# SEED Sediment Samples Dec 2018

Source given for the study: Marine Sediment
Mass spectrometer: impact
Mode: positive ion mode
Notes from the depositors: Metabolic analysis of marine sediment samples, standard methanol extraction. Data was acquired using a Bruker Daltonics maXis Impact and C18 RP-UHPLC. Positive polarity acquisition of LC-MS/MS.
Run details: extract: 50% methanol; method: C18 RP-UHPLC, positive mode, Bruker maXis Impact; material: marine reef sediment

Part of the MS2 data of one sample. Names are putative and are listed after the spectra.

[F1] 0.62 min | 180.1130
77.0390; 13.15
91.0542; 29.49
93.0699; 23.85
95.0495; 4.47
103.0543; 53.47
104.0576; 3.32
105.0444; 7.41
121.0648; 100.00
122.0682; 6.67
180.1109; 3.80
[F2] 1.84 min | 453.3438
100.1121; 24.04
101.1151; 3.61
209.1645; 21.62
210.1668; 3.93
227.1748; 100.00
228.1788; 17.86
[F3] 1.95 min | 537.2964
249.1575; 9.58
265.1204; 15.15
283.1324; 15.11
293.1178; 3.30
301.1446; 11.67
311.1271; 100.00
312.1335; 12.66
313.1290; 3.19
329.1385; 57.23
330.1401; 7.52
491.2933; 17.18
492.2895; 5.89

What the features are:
F1 (180.1130): Ion C9H14N3O+, likely [M+H]+ of C9H13N3O; structure open. Confidence 0.94.
Chance of each structure for C9H13N3O [M+H]+: 2-[2-(4-hydroxyphenyl)ethyl]guanidine, NC(N)=NCCc1ccc(O)cc1: 0.13 | none of these: 0.87
Peak assignments: 180.1109 = precursor | 121.0648 = C8H9O+ (loss of CH5N3) | 105.0444 = C6H5N2+ (loss of C3H9NO) | 103.0543 = C8H7+ (loss of CH7N3O) | 95.0495 = C6H7O+ (loss of C3H7N3) | 93.0699 = C7H9+ (loss of C2H5N3O) | 91.0542 = C7H7+ (loss of C2H7N3O) | 77.0390 = C6H5+
F2 (453.3438): Ion formula C24H45N4O4+; adduct and structure open.
Peak assignments: 227.1748 = C12H23N2O2+ | 209.1645 = C12H21N2O+ | 100.1121 = C6H14N+
F3 (537.2964): No annotation.
